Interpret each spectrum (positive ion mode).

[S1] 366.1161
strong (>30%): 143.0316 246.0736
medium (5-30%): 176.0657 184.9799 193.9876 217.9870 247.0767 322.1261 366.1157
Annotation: C15H21NNaO8+; most likely C15H21NO8 as [M+Na]+. No structure assigned. Class: Carboxylic acids and derivatives. RT = 0.4 min.
Structure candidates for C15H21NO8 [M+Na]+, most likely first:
O=CC(NC(Cc1ccc(O)cc1)C(=O)O)C(O)C(O)C(O)CO (in silico), p=0.09
N-(1-deoxy-fructopyranos-1-yl)-tyrosine betaine, O=C(O)C(Cc1ccc(O)cc1)NCC1(O)OCC(O)C(O)C1O, p=0.07
O=C(O)C(Cc1ccc(O)cc1)N=CC(O)C(O)C(O)C(O)CO (in silico), p=0.03
not listed, p=0.81
Fragment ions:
143.0316: C4H8NaO4+
246.0736: C11H13NNaO4+ (C4H8O4 lost)
322.1261: C14H21NNaO6+ (CO2 lost)
366.1157: precursor

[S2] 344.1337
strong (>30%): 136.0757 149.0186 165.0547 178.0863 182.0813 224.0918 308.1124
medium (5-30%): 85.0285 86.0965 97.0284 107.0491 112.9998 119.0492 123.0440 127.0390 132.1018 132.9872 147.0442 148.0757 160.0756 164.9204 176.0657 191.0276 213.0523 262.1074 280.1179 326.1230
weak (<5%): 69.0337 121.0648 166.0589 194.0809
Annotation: Composition C15H22NO8+; not identified further. Class: Carboxylic acids and derivatives. RT = 0.4 min.
Fragment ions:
69.0337: C4H5O+
85.0285: C4H5O2+
86.0965: C5H12N+
97.0284: C5H5O2+
107.0491: C7H7O+
119.0492: C8H7O+
121.0648: C8H9O+
123.0440: C7H7O2+
127.0390: C6H7O3+
132.1018: C6H14NO2+
136.0757: C8H10NO+
147.0442: C9H7O2+ (C6H15NO6 lost)
148.0757: C9H10NO+ (C6H12O7 lost)
160.0756: C10H10NO+ (C5H12O7 lost)
165.0547: C9H9O3+ (C6H13NO5 lost)
178.0863: C10H12NO2+ (C5H10O6 lost)
182.0813: C9H12NO3+ (C6H10O5 lost)
194.0809: C10H12NO3+ (C5H10O5 lost)
224.0918: C11H14NO4+ (C4H8O4 lost)
262.1074: C14H16NO4+ (CH6O4 lost)
280.1179: C14H18NO5+ (CH2O2 + H2O lost)
308.1124: C15H18NO6+ (2 H2O lost)
326.1230: C15H20NO7+ (H2O lost)

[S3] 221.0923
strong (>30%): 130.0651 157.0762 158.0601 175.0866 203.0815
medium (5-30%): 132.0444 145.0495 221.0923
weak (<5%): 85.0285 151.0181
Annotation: C11H13N2O3+; most likely C11H12N2O3 as [M+H]+. No structure assigned. RT = 0.4 min.
Structure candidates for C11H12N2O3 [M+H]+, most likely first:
Oxindolylalanine, NC(CC1C(=O)Nc2ccccc21)C(=O)O, p=0.33
O=C(O)C1CC2(O)c3ccccc3NC2N1, p=0.12
O=CC1CC2(O)c3ccccc3NC2(O)N1, p=0.05
not listed, p=0.50
Fragment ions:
85.0285: C4H5O2+ (C7H8N2O lost)
130.0651: C9H8N+ (C2H5NO3 lost)
132.0444: C8H6NO+ (C3H7NO2 lost)
157.0762: C10H9N2+ (CH2O2 + H2O lost)
158.0601: C10H8NO+ (CH5NO2 lost)
175.0866: C10H11N2O+ (CH2O2 lost)
203.0815: C11H11N2O2+ (H2O lost)
221.0923: precursor

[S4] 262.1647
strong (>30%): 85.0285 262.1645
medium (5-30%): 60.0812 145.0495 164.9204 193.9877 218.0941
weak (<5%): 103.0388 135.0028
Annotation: Level 3: CAR 5:0;O | C12H23NO5 | [M+H]+. RT = 0.4 min.
Fragment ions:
60.0812: C3H10N+
85.0285: C4H5O2+ (C8H19NO3 lost)
103.0388: C4H7O3+ (C8H17NO2 lost)
145.0495: C6H9O4+ (C6H15NO lost)
262.1645: precursor

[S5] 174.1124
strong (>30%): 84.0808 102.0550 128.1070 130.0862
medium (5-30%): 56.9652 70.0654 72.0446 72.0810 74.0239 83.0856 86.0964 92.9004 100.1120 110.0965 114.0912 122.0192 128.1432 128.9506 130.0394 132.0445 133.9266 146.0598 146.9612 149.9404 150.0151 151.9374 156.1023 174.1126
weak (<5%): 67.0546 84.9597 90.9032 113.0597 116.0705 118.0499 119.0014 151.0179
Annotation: C8H16NO3+; most likely C8H15NO3 as [M+H]+. No structure assigned. Class: Carboxylic acids and derivatives. RT = 0.5 min.
Fragment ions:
67.0546: C5H7+ (C3H9NO3 lost)
70.0654: C4H8N+ (C4H8O3 lost)
72.0446: C3H6NO+ (C5H10O2 lost)
72.0810: C4H10N+ (C4H6O3 lost)
74.0239: C2H4NO2+ (C6H12O lost)
83.0856: C6H11+ (C2H5NO3 lost)
84.0808: C5H10N+ (C3H6O3 lost)
86.0964: C5H12N+ (C3H4O3 lost)
100.1120: C6H14N+ (C2H2O3 lost)
102.0550: C4H8NO2+ (C4H8O lost)
110.0965: C7H12N+ (CH2O2 + H2O lost)
113.0597: C6H9O2+ (C2H7NO lost)
114.0912: C6H12NO+ (C2H4O2 lost)
116.0705: C5H10NO2+ (C3H6O lost)
118.0499: C4H8NO3+ (C4H8 lost)
128.1070: C7H14NO+ (CH2O2 lost)
130.0862: C6H12NO2+ (C2H4O lost)
156.1023: C8H14NO2+ (H2O lost)
174.1126: precursor

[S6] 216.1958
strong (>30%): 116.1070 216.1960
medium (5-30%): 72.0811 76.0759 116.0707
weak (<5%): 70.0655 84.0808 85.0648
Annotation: C12H26NO2+; most likely C12H25NO2 as [M+H]+. No structure assigned. RT = 0.5 min.
Structure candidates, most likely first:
1-(2-hydroxypropyl)-2,2,6,6-tetramethylpiperidin-4-ol, CC(O)CN1C(C)(C)CC(O)CC1(C)C as [M+H]+, p=0.13
1-(3-hydroxypropyl)-2,2,6,6-tetramethylpiperidin-4-ol, CC1(C)CC(O)CC(C)(C)N1CCCO as [M+H]+ (in silico), p=0.11
CC1(C)CC(O)CC(C)(C)[N+]1(C)CCO as [M]+, p=0.04
1-(2-methoxyethyl)-2,2,6,6-tetramethylpiperidin-4-ol, COCCN1C(C)(C)CC(O)CC1(C)C as [M+H]+, p=0.04
not listed, p=0.68
Fragment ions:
70.0655: C4H8N+ (C8H18O2 lost)
72.0811: C4H10N+ (C8H16O2 lost)
76.0759: C3H10NO+ (C9H16O lost)
84.0808: C5H10N+ (C7H16O2 lost)
85.0648: C5H9O+ (C7H17NO lost)
116.0707: C5H10NO2+ (C7H16 lost)
116.1070: C6H14NO+ (C6H12O lost)
216.1960: precursor

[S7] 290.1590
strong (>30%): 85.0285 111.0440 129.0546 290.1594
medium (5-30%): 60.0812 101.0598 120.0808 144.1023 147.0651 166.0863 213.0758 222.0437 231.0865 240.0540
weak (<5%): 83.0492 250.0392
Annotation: Lipid CAR 6:1;O2 (C13H23NO6, [M+H]+), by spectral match. (acylcarnitine). RT = 0.5 min.
Fragment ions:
60.0812: C3H10N+
83.0492: C5H7O+
85.0285: C4H5O2+
101.0598: C5H9O2+ (C8H15NO4 lost)
111.0440: C6H7O2+ (C7H17NO4 lost)
129.0546: C6H9O3+ (C7H15NO3 lost)
144.1023: C7H14NO2+ (C6H10O4 lost)
213.0758: C10H13O5+ (C3H11NO lost)
231.0865: C10H15O6+ (C3H9N lost)
290.1594: precursor

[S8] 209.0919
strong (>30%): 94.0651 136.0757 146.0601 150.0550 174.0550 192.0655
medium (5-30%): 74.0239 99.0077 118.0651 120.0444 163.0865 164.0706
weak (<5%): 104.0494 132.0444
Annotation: Kynurenine, C10H12N2O3, [M+H]+, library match (level 2). SMILES Nc1ccccc1C(=O)CC(N)C(=O)O. (Organooxygen compounds). RT = 0.5 min.
Fragment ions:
74.0239: C2H4NO2+ (C8H9NO lost)
94.0651: C6H8N+ (*c1ccccc1N)
99.0077: C4H3O3+ (C6H10N2 lost)
104.0494: C7H6N+ (C3H7NO3 lost)
118.0651: C8H8N+ (C2H5NO3 lost)
120.0444: C7H6NO+ (*C(=O)c1ccccc1N)
132.0444: C8H6NO+ (C2H7NO2 lost)
136.0757: C8H10NO+ (*CC(=O)c1ccccc1N)
146.0601: C9H8NO+ (CH5NO2 lost)
150.0550: C8H8NO2+ (C2H5NO lost)
163.0865: C9H11N2O+ (CH2O2 lost)
164.0706: C9H10NO2+ (CH3NO lost)
174.0550: C10H8NO2+ (H2O + NH3 lost)
192.0655: C10H10NO3+ (NH3 lost)

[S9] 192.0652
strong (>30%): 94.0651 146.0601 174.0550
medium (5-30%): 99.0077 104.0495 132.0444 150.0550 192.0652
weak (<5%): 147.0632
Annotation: Composition C10H10NO3+; not identified further. May be an in-source fragment. RT = 0.5 min.
Fragment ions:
94.0651: C6H8N+ (C4H2O3 lost)
99.0077: C4H3O3+ (C6H7N lost)
104.0495: C7H6N+ (C3H4O3 lost)
132.0444: C8H6NO+ (C2H4O2 lost)
146.0601: C9H8NO+ (CH2O2 lost)
150.0550: C8H8NO2+ (C2H2O lost)
174.0550: C10H8NO2+ (H2O lost)
192.0652: precursor

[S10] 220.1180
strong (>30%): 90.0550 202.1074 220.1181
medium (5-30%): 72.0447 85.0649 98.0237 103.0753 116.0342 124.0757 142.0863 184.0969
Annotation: C9H17NO5, seen as [M+H]+. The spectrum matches pantothenic acid, CC(C)(CO)C(O)C(=O)NCCC(=O)O (MSI level 2). Stereochemistry is not determined. (Organic oxygen compounds / Organooxygen compounds). RT = 0.5 min.
Fragment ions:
72.0447: C3H6NO+ (C6H12O4 lost)
85.0649: C5H9O+ (C4H9NO4 lost)
90.0550: C3H8NO2+ (C6H10O3 lost)
98.0237: C4H4NO2+ (C5H14O3 lost)
103.0753: C5H11O2+ (*C(O)C(C)(C)CO)
116.0342: C4H6NO3+ (*C(=O)NCCC(=O)O)
124.0757: C7H10NO+ (C2H8O4 lost)
142.0863: C7H12NO2+ (C2H6O3 lost)
184.0969: C9H14NO3+ (2 H2O lost)
202.1074: C9H16NO4+ (H2O lost)
220.1181: precursor

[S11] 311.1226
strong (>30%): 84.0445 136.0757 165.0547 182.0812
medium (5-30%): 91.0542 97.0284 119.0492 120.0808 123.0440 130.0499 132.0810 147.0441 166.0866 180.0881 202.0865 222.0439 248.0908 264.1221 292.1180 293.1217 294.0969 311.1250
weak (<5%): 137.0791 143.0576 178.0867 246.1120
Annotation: Level 3: C14H18N2O6 | [M+H]+ | Glutamyltyrosine or isomer | NC(CCC(O)=NC(Cc1ccc(O)cc1)C(=O)O)C(=O)O. Class: Carboxylic acids and derivatives. RT = 0.5 min.
Fragment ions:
84.0445: C4H6NO+
119.0492: C8H7O+ (C6H12N2O5 lost)
123.0440: C7H7O2+ (C7H12N2O4 lost)
130.0499: C5H8NO3+ (C9H11NO3 lost)
136.0757: C8H10NO+ (C6H9NO5 lost)
147.0441: C9H7O2+ (C5H12N2O4 lost)
165.0547: C9H9O3+ (C5H10N2O3 lost)
182.0812: C9H12NO3+ (C5H7NO3 lost)
202.0865: C12H12NO2+ (C2H7NO4 lost)
294.0969: C14H16NO6+ (NH3 lost)
311.1250: precursor

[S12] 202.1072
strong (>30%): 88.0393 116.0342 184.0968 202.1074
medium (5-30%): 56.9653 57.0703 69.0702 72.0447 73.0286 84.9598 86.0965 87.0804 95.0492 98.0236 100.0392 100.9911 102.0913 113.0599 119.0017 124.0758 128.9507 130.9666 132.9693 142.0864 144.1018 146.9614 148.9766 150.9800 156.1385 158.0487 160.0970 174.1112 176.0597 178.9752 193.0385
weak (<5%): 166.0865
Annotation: Composition C9H16NO4+; not identified further. RT = 0.5 min.
Fragment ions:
57.0703: C4H9+ (C5H7NO4 lost)
69.0702: C5H9+ (C4H7NO4 lost)
72.0447: C3H6NO+ (C6H10O3 lost)
73.0286: C3H5O2+ (C6H11NO2 lost)
86.0965: C5H12N+ (C4H4O4 lost)
87.0804: C5H11O+ (C4H5NO3 lost)
88.0393: C3H6NO2+ (C6H10O2 lost)
95.0492: C6H7O+ (C3H9NO3 lost)
98.0236: C4H4NO2+ (C5H12O2 lost)
100.0392: C4H6NO2+ (C5H10O2 lost)
102.0913: C5H12NO+ (C4H4O3 lost)
113.0599: C6H9O2+ (C3H7NO2 lost)
116.0342: C4H6NO3+ (C5H10O lost)
124.0758: C7H10NO+ (C2H6O3 lost)
142.0864: C7H12NO2+ (C2H4O2 lost)
144.1018: C7H14NO2+ (C2H2O2 lost)
160.0970: C7H14NO3+ (C2H2O lost)
166.0865: C9H12NO2+ (2 H2O lost)
184.0968: C9H14NO3+ (H2O lost)
202.1074: precursor
